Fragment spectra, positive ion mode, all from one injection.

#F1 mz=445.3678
>50%: 95.086 [C7H11+] 191.179 [C14H23+] 209.190 445.368 [C29H49O3+ (precursor)] | 15-50%: 81.070 [C6H9+] 105.070 [C8H9+] 107.086 [C8H11+] 109.102 [C8H13+] 119.086 [C9H11+] 121.101 [C9H13+] 135.117 [C10H15+] 159.117 [C12H15+] 201.164 [C15H21+] 237.185
Call: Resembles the [M+H-H2O]+ spectrum of Protopanaxadiol (CC(C)=CCCC(C)(O)C1CCC2(C)C1C(O)CC1C3(C)CCC(O)C(C)(C)C3CCC12C, m/z 443.3884); the precursor differs by +O -CH2. Ion formula C29H49O3+. Treat the relationship as a lead only. CE 27.5.

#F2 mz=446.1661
>50%: 131.049 [C9H7O+] | 15-50%: 103.055 [C8H7+] 163.075 [C10H11O2+] | <15%: 124.039 139.039 [C7H7O3+]
Call: Likely formula C19H24O11 ([M+NH4]+, ion C19H28NO11+). CE 27.5.
Structure candidates for C19H24O11 [M+NH4]+, most likely first: COc1cc(C=CCO)ccc1OC1OC(COC(=O)CC(=O)O)C(O)C(O)C1O (in silico), p=0.16; COc1cc(C=CCOC2OC(COC(=O)CC(=O)O)C(O)C(O)C2O)ccc1O (in silico), p=0.03; none of these, p=0.81

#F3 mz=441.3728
>50%: 81.071 [C6H9+] 85.029 [C4H5O2+] 95.086 [C7H11+] 105.070 [C8H9+] 107.086 [C8H11+] 109.102 [C8H13+] 119.086 [C9H11+] 121.101 [C9H13+] 133.101 [C10H13+] 215.179 [C16H23+] 233.190 [C16H25O+] 441.373 [C30H49O2+ (precursor)] | 15-50%: 203.179 [C15H23+] 423.361 [C30H47O+ (loss of H2O)]
Call: The ion is C30H49O2+. CE 27.5.

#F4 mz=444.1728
>50%: 136.062 [C5H6N5+] | <15%: 69.034 [C4H5O+] 85.029 [C4H5O2+] 87.045 [C4H7O2+] 97.029 147.065 282.120 [C11H16N5O4+] 444.172 [C17H26N5O9+ (precursor)]
Call: Likely formula C17H25N5O9 ([M+H]+, ion C17H26N5O9+). CE 27.5.
Structure candidates for C17H25N5O9 [M+H]+, most likely first: COC1C(OC2OC(CO)C(O)C(O)C2O)C(CO)OC1n1cnc2c(N)ncnc21 (in silico), p=0.05; COC1C(CO)OC(n2cnc3c(N)ncnc32)C1OC1OC(CO)C(O)C(O)C1O (in silico), p=0.05; none of these, p=0.90

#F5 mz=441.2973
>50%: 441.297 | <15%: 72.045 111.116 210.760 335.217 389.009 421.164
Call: Unassigned. CE 27.5.

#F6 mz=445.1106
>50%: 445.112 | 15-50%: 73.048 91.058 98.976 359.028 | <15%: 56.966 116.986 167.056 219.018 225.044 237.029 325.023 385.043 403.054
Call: Not annotated. CE 27.5.

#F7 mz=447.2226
>50%: 93.070 [C7H9+] 109.102 [C8H13+] 135.117 [C10H15+] | 15-50%: 85.029 [C4H5O2+] 107.086 [C8H11+] 153.127 [C10H17O+] | <15%: 67.055 [C5H7+] 69.034 [C4H5O+] 73.029 [C3H5O2+] 91.055 [C7H7+] 95.086 [C7H11+] 97.029 [C5H5O2+] 133.050 [C5H9O4+] 285.076
Call: The ion is C21H35O10+. CE 27.5.

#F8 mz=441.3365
>50%: 69.071 [C5H9+] 81.071 [C6H9+] 93.070 [C7H9+] 107.086 [C8H11+] 139.039 [C7H7O3+] 441.337 [C29H45O3+ (precursor)] | 15-50%: 55.055 [C4H7+] 67.055 [C5H7+] 79.055 [C6H7+] 91.055 [C7H7+] 95.086 [C7H11+] 105.070 [C8H9+] 111.044 [C6H7O2+] 423.323
Call: The ion is C29H45O3+. CE 27.5.

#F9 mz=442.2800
>50%: 167.070 [C9H11O3+] 365.232 [C21H33O5+ (loss of C2H7NO2)] | 15-50%: 57.071 [C4H9+] 137.060 [C8H9O2+] 139.075 [C8H11O2+] 153.054 [C8H9O3+] 333.206 [C20H29O4+] 347.222 [C21H31O4+ (loss of C2H9NO3)] | <15%: 81.071 [C6H9+] 85.065 [C5H9O+] 95.086 [C7H11+] 151.075 [C9H11O2+] 193.086 [C11H13O3+] 207.101 [C12H15O3+]
Call: Likely formula C23H36O7 ([M+NH4]+, ion C23H40NO7+). CE 27.5.

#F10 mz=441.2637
>50%: 149.060 [C9H9O2+] | 15-50%: 123.044 [C7H7O2+] 125.060 [C7H9O2+] 137.060 [C8H9O2+] 153.055 [C8H9O3+] 163.075 [C10H11O2+] 441.264 [C27H37O5+ (precursor)] | <15%: 68.998 [C3HO2+] 81.071 [C6H9+] 107.049 121.065 [C8H9O+] 161.060 [C10H9O2+] 177.091 [C11H13O2+] 423.254
Call: The ion is C27H37O5+. CE 27.5.

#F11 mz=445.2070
>50%: 265.143 [C15H21O4+] | 15-50%: 111.044 [C6H7O2+] 247.133 [C15H19O3+] | <15%: 95.050 [C6H7O+] 105.070 [C8H9+] 119.086 [C9H11+] 147.080 [C10H11O+] 159.081 [C11H11O+] 159.117 [C12H15+] 175.076 [C11H11O2+] 177.055 193.086 [C11H13O3+] 199.111 [C14H15O+] 217.123 [C14H17O2+]
Call: C21H32O10, [M+H]+, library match (level 2). SMILES CC(C=CC1(O)C2(C)COC1(C)CC(OC1OC(CO)C(O)C(O)C1O)C2)=CC(=O)O A positional isomer or stereoisomer could give the same spectrum. CE 27.5.

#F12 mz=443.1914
>50%: 123.044 [C7H7O2+] 135.080 [C9H11O+] | 15-50%: 139.039 [C7H7O3+] 153.018 [C7H5O4+] 187.112 [C13H15O+] 215.107 [C14H15O2+] 233.117 [C14H17O3+] 245.117 [C15H17O3+] 263.128 [C15H19O4+] | <15%: 151.039 [C8H7O3+] 159.117 [C12H15+] 172.088 173.096 [C12H13O+] 203.107 [C13H15O2+]
Call: Likely formula C21H30O10 ([M+H]+, ion C21H31O10+). Class: Prenol lipids. CE 27.5.
Structure candidates for C21H30O10 [M+H]+, most likely first: CC(C=CC1(O)C(C)=CC(=O)CC1(C)COC1OC(CO)C(O)C(O)C1O)=CC(=O)O, p=0.08; CC(C=CC1(O)C(COC2OC(CO)C(O)C(O)C2O)=CC(=O)CC1(C)C)=CC(=O)O, p=0.05; none of these, p=0.87

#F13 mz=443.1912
>50%: 233.117 [C14H17O3+] | 15-50%: 135.080 [C9H11O+] 139.039 [C7H7O3+] 173.096 [C12H13O+] 187.112 [C13H15O+] 263.128 [C15H19O4+] | <15%: 85.029 [C4H5O2+] 137.023 [C7H5O3+] 147.081 [C10H11O+] 151.075 [C9H11O2+] 159.117 [C12H15+] 215.107 [C14H15O2+] 245.117 [C15H17O3+] 443.195 [C21H31O10+ (precursor)]
Call: Likely formula C21H30O10 ([M+H]+, ion C21H31O10+). CE 27.5.
Structure candidates for C21H30O10 [M+H]+, most likely first: CC(C=CC1(O)C(C)=CC(=O)CC1(C)COC1OC(CO)C(O)C(O)C1O)=CC(=O)O, p=0.09; CC(C=CC1(O)C(COC2OC(CO)C(O)C(O)C2O)=CC(=O)CC1(C)C)=CC(=O)O, p=0.08; none of these, p=0.83

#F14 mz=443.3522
>50%: 165.091 [C10H13O2+] | 15-50%: 205.122 [C13H17O2+] 443.352 [C29H47O3+ (precursor)] | <15%: 67.055 [C5H7+] 69.071 [C5H9+] 81.071 [C6H9+] 95.086 [C7H11+] 109.102 [C8H13+] 137.096 [C9H13O+] 149.096 [C10H13O+] 163.112 [C11H15O+] 177.091 [C11H13O2+] 191.106 [C12H15O2+] 415.317
Call: The ion is C29H47O3+. CE 27.5.

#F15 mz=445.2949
>50%: 445.295 [C27H41O5+ (precursor)] | 15-50%: 67.055 [C5H7+] 79.055 [C6H7+] 81.071 [C6H9+] 91.055 [C7H7+] 93.070 [C7H9+] 95.086 [C7H11+] 105.070 [C8H9+] 119.086 [C9H11+] 131.086 [C10H11+] 145.101 [C11H13+] | <15%: 117.070 [C9H9+] 353.247 [C24H33O2+ (loss of C3H8O3)] 371.258 [C24H35O3+ (loss of C3H6O2)]
Call: The ion is C27H41O5+. CE 27.5.

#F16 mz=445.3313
>50%: 151.075 [C9H11O2+] 177.091 [C11H13O2+] 191.107 [C12H15O2+] | 15-50%: 81.071 [C6H9+] 135.080 [C9H11O+] 205.122 [C13H17O2+] | <15%: 67.055 [C5H7+] 69.071 [C5H9+] 95.086 [C7H11+] 105.070 [C8H9+] 123.081 [C8H11O+] 189.092 [C12H13O2+] 427.320 [C28H43O3+ (loss of H2O)] 445.333 [C28H45O4+ (precursor)]
Call: The ion is C28H45O4+. Class: Prenol lipids. CE 27.5.

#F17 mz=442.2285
>50%: 85.029 [C4H5O2+] 145.050 [C6H9O4+] | 15-50%: 97.029 [C5H5O2+] 127.039 [C6H7O3+] 163.060 [C6H11O5+] | <15%: 57.034 [C3H5O+] 61.029 [C2H5O2+] 69.034 [C4H5O+] 71.050 [C4H7O+] 81.034 [C5H5O+] 83.086 [C6H11+] 91.039 [C3H7O3+] 109.029 [C6H5O2+] 139.039 [C7H7O3+]
Call: Likely formula C18H32O11 ([M+NH4]+, ion C18H36NO11+). CE 27.5.

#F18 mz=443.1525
>50%: 443.152 [C18H28NaO11+ (precursor)] | <15%: 95.011 [C3H4NaO2+] 112.014 113.021 [C3H6NaO3+] 139.039 [C7H7O3+] 185.042 [C6H10NaO5+] 201.037 [C6H10NaO6+] 203.053 [C6H12NaO6+] 206.055 [C9H11NaO4+•] 207.062 [C9H12NaO4+] 249.074 [C11H14NaO5+] 259.079 [C9H16NaO7+] 281.149 413.139
Call: Likely formula C18H28O11 ([M+Na]+, ion C18H28NaO11+). CE 27.5.

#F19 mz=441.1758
>50%: 137.060 [C8H9O2+] 193.122 [C12H17O2+] | 15-50%: 85.029 [C4H5O2+] | <15%: 69.034 [C4H5O+] 69.071 [C5H9+] 81.034 [C5H5O+] 87.008 [C3H3O3+] 97.029 [C5H5O2+] 109.029 [C6H5O2+] 127.039 [C6H7O3+] 145.050 [C6H9O4+] 159.029 [C6H7O5+] 217.122 [C14H17O2+] 235.133 [C14H19O3+]
Call: Likely formula C21H28O10 ([M+H]+, ion C21H29O10+). CE 27.5.

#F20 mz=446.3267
>50%: 165.091 [C10H13O2+] | 15-50%: 331.263 [C22H35O2+] | <15%: 70.066 [C4H8N+] 81.071 [C6H9+] 95.086 [C7H11+] 109.101 [C8H13+] 116.071 [C5H10NO2+] 119.086 [C9H11+] 137.096 [C9H13O+] 147.080 [C10H11O+] 163.076 [C10H11O2+] 191.107 [C12H15O2+] 205.123 [C13H17O2+] 405.194
Call: The ion is C27H44NO4+. CE 27.5.

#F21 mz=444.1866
>50%: 123.044 [C7H7O2+] | 15-50%: 69.071 [C5H9+] 97.065 [C6H9O+] 201.091 [C13H13O2+] 211.075 [C14H11O2+] 229.086 [C14H13O3+] 247.097 [C14H15O4+] 265.107 [C14H17O5+] | <15%: 151.039 [C8H7O3+] 169.050 177.054 203.071 [C12H11O3+] 205.085 219.102
Call: Likely formula C20H26O10 ([M+NH4]+, ion C20H30NO10+). CE 27.5.

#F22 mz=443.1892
>50%: 443.189 [C19H32NaO10+ (precursor)] | 15-50%: 399.199 [C18H32NaO8+ (loss of CO2)] | <15%: 81.070 [C6H9+] 85.029 [C4H5O2+] 93.070 [C7H9+] 95.086 [C7H11+] 105.070 [C8H9+] 107.086 [C8H11+] 119.086 [C9H11+] 121.101 [C9H13+] 163.148 [C12H19+] 175.148 [C13H19+] 177.164 [C13H21+] 357.189 [C16H30NaO7+ (loss of C3H2O3)]
Call: Likely formula C19H32O10 ([M+Na]+, ion C19H32NaO10+). CE 27.5.

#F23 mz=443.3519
>50%: 165.091 [C10H13O2+] | 15-50%: 205.122 [C13H17O2+] 443.351 [C29H47O3+ (precursor)] | <15%: 67.055 [C5H7+] 69.071 [C5H9+] 81.071 [C6H9+] 95.086 [C7H11+] 109.102 [C8H13+] 123.117 [C9H15+] 137.096 [C9H13O+] 149.096 [C10H13O+] 163.112 [C11H15O+] 177.091 [C11H13O2+] 191.107 [C12H15O2+]
Call: The ion is C29H47O3+. CE 27.5.

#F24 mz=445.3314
>50%: 167.070 [C9H11O3+] | 15-50%: 81.071 [C6H9+] 95.086 [C7H11+] 151.075 [C9H11O2+] 189.091 [C12H13O2+] 427.321 [C28H43O3+ (loss of H2O)] 445.331 [C28H45O4+ (precursor)] | <15%: 69.071 [C5H9+] 109.101 [C8H13+] 123.117 [C9H15+] 137.060 [C8H9O2+] 165.055 [C9H9O3+] 165.091 [C10H13O2+] 203.107 [C13H15O2+]
Call: The ion is C28H45O4+. CE 27.5.

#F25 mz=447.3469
>50%: 167.070 [C9H11O3+] | 15-50%: 55.055 [C4H7+] 69.071 [C5H9+] 83.086 [C6H11+] 95.086 [C7H11+] 151.075 [C9H11O2+] 429.337 [C28H45O3+ (loss of H2O)] | <15%: 57.071 [C4H9+] 81.071 [C6H9+] 97.102 [C7H13+] 137.060 [C8H9O2+] 165.055 [C9H9O3+] 205.086 [C12H13O3+] 207.102 [C12H15O3+]
Call: The ion is C28H47O4+. CE 27.5.

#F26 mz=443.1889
>50%: 443.189 [C19H32NaO10+ (precursor)] | 15-50%: 399.199 [C18H32NaO8+ (loss of CO2)] | <15%: 195.135 [C10H20NaO2+] 223.130 357.188 [C16H30NaO7+ (loss of C3H2O3)] 400.203
Call: Likely formula C19H32O10 ([M+Na]+, ion C19H32NaO10+). CE 27.5.

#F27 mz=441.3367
>50%: 441.337 [C29H45O3+ (precursor)] | 15-50%: 83.086 [C6H11+] | <15%: 55.055 [C4H7+] 69.071 [C5H9+] 81.071 [C6H9+] 93.070 [C7H9+] 95.086 [C7H11+] 107.086 [C8H11+] 109.102 [C8H13+] 175.075 [C11H11O2+] 275.164 [C17H23O3+] 285.184 [C19H25O2+] 301.180 [C19H25O3+] 315.232 [C21H31O2+]
Call: The ion is C29H45O3+. CE 27.5.

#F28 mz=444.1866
>50%: 123.044 [C7H7O2+] | 15-50%: 69.071 [C5H9+] 97.065 [C6H9O+] 201.091 [C13H13O2+] 211.075 [C14H11O2+] 229.086 [C14H13O3+] 247.096 [C14H15O4+] 265.107 [C14H17O5+] | <15%: 151.039 [C8H7O3+] 169.049 177.055 203.071 219.102
Call: Likely formula C20H26O10 ([M+NH4]+, ion C20H30NO10+). CE 27.5.

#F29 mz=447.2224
>50%: 93.070 [C7H9+] 109.101 [C8H13+] 135.117 [C10H15+] | 15-50%: 69.034 [C4H5O+] 85.029 [C4H5O2+] 87.045 [C4H7O2+] 97.029 [C5H5O2+] 107.086 [C8H11+] 115.039 [C5H7O3+] 133.050 [C5H9O4+] | <15%: 67.055 [C5H7+] 91.055 [C7H7+] 153.127 [C10H17O+] 267.159 [C15H23O4+]
Call: The ion is C21H35O10+. CE 27.5.

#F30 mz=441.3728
>50%: 81.071 [C6H9+] 93.070 [C7H9+] 95.086 [C7H11+] 107.086 [C8H11+] 109.102 [C8H13+] 121.101 [C9H13+] 149.133 [C11H17+] 441.373 [C30H49O2+ (precursor)] | 15-50%: 85.029 [C4H5O2+] 105.070 [C8H9+] 119.086 [C9H11+] 135.117 [C10H15+] 233.190 [C16H25O+] 249.185 [C16H25O2+]
Call: The ion is C30H49O2+. Class: Prenol lipids. CE 27.5.

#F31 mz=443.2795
>50%: 125.060 [C7H9O2+] 153.055 [C8H9O3+] | 15-50%: 123.044 [C7H7O2+] 137.060 [C8H9O2+] 163.076 [C10H11O2+] 165.091 [C10H13O2+] 425.268 [C27H37O4+ (loss of H2O)] 443.280 [C27H39O5+ (precursor)] | <15%: 67.055 [C5H7+] 121.065 [C8H9O+] 139.039 [C7H7O3+] 149.060 [C9H9O2+] 177.091 [C11H13O2+] 411.252 [C26H35O4+ (loss of CH4O)]
Call: Likely formula C27H38O5 ([M+H]+, ion C27H39O5+). CE 27.5.
Structure candidates for C27H38O5 [M+H]+, most likely first: COc1cc(O)cc(CCCCCCCC=CCCCCCc2cc(O)cc(O)c2)c1O (in silico), p=0.12; COc1cc(O)c(O)c(CCCCCCCC=CCCCCCc2cc(O)cc(O)c2)c1 (in silico), p=0.04; none of these, p=0.84

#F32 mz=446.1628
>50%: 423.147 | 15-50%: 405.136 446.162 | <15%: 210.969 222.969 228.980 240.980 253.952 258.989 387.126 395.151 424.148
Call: Unknown. CE 27.5.

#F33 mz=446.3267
>50%: 123.044 [C7H7O2+] | 15-50%: 67.055 [C5H7+] 69.071 [C5H9+] 81.071 [C6H9+] 83.086 [C6H11+] 95.086 [C7H11+] 161.060 [C10H9O2+] 189.090 [C12H13O2+] 203.107 [C13H15O2+] 369.279 [C25H37O2+ (loss of C2H7NO2)] | <15%: 55.055 [C4H7+] 109.102 [C8H13+] 149.060 [C9H9O2+] 215.106 [C14H15O2+]
Call: Likely formula C27H40O4 ([M+NH4]+, ion C27H44NO4+). CE 27.5.

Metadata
Organism listed for the study: Ardisia japonica
Instrument: Q Exactive
Dataset: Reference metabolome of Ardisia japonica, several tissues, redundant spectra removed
